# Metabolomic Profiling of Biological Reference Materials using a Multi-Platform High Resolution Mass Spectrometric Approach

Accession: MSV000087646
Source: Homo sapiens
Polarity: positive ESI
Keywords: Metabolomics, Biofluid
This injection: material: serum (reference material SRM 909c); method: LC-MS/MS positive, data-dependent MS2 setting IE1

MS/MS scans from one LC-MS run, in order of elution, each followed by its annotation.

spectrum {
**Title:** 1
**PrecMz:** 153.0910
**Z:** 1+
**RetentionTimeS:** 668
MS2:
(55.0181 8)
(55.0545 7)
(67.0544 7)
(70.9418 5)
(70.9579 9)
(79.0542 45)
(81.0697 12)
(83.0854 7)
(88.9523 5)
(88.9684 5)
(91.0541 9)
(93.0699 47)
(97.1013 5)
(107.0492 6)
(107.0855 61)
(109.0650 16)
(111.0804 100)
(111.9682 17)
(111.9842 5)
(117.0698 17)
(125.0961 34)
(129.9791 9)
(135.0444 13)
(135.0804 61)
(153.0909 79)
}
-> Ion formula C9H13O2+; adduct and structure open.
Assigned peaks: 153.0909 precursor; 135.0804 C9H11O+ (H2O lost); 125.0961 C8H13O+ (CO lost); 117.0698 C9H9+ (2 H2O lost); 111.0804 C7H11O+ (C2H2O lost); 109.0650 C7H9O+ (C2H4O lost); 107.0855 C8H11+ (CH2O2 lost); 107.0492 C7H7O+ (C2H6O lost); 97.1013 C7H13+ (C2O2 lost); 93.0699 C7H9+ (C2H4O2 lost); 91.0541 C7H7+ (C2H6O2 lost); 83.0854 C6H11+ (C3H2O2 lost); 81.0697 C6H9+ (C3H4O2 lost); 79.0542 C6H7+ (C3H6O2 lost); 67.0544 C5H7+ (C4H6O2 lost); 55.0545 C4H7+ (C5H6O2 lost); 55.0181 C3H3O+ (C6H10O lost)

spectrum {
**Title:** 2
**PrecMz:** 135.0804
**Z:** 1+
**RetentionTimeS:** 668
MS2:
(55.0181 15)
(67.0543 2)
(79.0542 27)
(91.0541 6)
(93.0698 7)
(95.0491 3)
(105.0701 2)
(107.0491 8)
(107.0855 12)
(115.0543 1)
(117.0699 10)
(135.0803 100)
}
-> Ion formula C9H11O+; adduct and structure open. May be an in-source fragment of 1.
Assigned peaks: 135.0803 precursor; 117.0699 C9H9+ (H2O lost); 107.0855 C8H11+ (CO lost); 107.0491 C7H7O+ (C2H4 lost); 105.0701 C8H9+ (CH2O lost); 95.0491 C6H7O+ (C3H4 lost); 93.0698 C7H9+ (C2H2O lost); 91.0541 C7H7+ (C2H4O lost); 79.0542 C6H7+ (C3H4O lost); 67.0543 C5H7+ (C4H4O lost); 55.0181 C3H3O+ (C6H8 lost)

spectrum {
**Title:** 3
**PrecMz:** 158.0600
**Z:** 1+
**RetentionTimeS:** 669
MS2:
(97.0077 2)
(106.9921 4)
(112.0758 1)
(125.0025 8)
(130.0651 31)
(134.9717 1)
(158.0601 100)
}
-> Ion formula C10H8NO+; adduct and structure open. Likely class: Indoles and derivatives.
Assigned peaks: 158.0601 precursor; 130.0651 C9H8N+ (CO lost)

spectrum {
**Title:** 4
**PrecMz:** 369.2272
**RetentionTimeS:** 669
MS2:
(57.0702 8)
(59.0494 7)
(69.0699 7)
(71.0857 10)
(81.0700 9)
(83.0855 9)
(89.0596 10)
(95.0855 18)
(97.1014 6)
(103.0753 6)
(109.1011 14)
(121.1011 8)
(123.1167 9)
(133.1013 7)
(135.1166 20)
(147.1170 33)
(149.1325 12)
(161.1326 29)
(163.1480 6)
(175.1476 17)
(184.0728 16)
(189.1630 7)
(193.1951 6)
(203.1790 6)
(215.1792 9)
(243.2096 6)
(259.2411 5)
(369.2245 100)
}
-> Unassigned.

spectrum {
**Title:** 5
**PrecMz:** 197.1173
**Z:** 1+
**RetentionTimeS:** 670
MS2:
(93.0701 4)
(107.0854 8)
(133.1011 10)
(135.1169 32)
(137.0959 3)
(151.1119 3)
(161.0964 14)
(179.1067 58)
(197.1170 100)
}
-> [M+H]+ of Loliolide (C11H16O3); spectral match. CC1(C)CC(O)CC2(C)OC(=O)C=C12. Class: Organoheterocyclic compounds / Benzofurans.
Assigned peaks: 197.1170 precursor; 179.1067 C11H15O2+ (H2O lost); 161.0964 C11H13O+ (2 H2O lost); 151.1119 C10H15O+ (CH2O2 lost); 137.0959 C9H13O+ (C2H4O2 lost); 135.1169 C10H15+ (CH2O3 lost); 133.1011 C10H13+ (CH2O2 + H2O lost); 107.0854 C8H11+ (C3H6O3 lost); 93.0701 C7H9+ (C4H8O3 lost)

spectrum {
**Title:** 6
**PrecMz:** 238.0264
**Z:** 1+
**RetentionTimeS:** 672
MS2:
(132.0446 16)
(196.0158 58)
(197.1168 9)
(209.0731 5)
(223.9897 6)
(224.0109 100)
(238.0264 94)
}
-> Ion C11H9ClNO3+, likely [M+H]+ of C11H8ClNO3; structure open.
Assigned peaks: 238.0264 precursor; 224.0109 C10H7ClNO3+ (CH2 lost); 196.0158 C9H7ClNO2+ (C2H2O lost); 132.0446 C8H6NO+ (C3H3ClO2 lost)
Ranked candidates for C11H8ClNO3 [M+H]+: methyl 1-chloro-4-hydroxyisoquinoline-3-carboxylate, COC(=O)c1nc(Cl)c2ccccc2c1O: 8%; methyl 3-chloro-4-oxo-1H-quinoline-2-carboxylate, COC(=O)c1[nH]c2ccccc2c(=O)c1Cl: 6%; COC(=O)c1nc2ccccc2c(Cl)c1O (in silico): 3%; other: 83%

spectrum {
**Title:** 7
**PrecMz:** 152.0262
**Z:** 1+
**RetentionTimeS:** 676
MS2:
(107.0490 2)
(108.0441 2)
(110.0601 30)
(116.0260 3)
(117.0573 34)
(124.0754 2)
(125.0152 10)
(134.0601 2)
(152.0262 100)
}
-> Ion formula C8H7ClN+; adduct and structure open.
Assigned peaks: 152.0262 precursor; 125.0152 C7H6Cl+ (HCN lost); 117.0573 C8H7N+•
Ranked candidates for C8H6ClN [M+H]+: 6-chloro-1H-indole, Clc1ccc2cc[nH]c2c1: 6%; 5-chloro-1H-indole, Clc1ccc2[nH]ccc2c1: 5%; other: 89%

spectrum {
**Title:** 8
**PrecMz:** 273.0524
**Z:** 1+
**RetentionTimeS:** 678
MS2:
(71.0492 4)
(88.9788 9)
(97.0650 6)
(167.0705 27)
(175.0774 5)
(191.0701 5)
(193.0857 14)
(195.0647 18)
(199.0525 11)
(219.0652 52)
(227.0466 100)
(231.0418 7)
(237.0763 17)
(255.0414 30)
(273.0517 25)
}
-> Ion formula C12H14ClO5+; adduct and structure open.
Assigned peaks: 273.0517 precursor; 255.0414 C12H12ClO4+ (H2O lost); 237.0763 C12H13O5+ (HCl lost); 231.0418 C10H12ClO4+ (C2H2O lost); 227.0466 C11H12ClO3+ (CH2O2 lost); 219.0652 C12H11O4+ (H3ClO lost); 199.0525 C10H12ClO2+ (C2H2O3 lost); 195.0647 C10H11O4+ (C2H3ClO lost); 193.0857 C11H13O3+ (CHClO2 lost); 191.0701 C11H11O3+ (CH3ClO2 lost); 167.0705 C9H11O3+ (C3H3ClO2 lost); 97.0650 C6H9O+ (C6H5ClO4 lost); 88.9788 C3H2ClO+ (C9H12O4 lost); 71.0492 C4H7O+
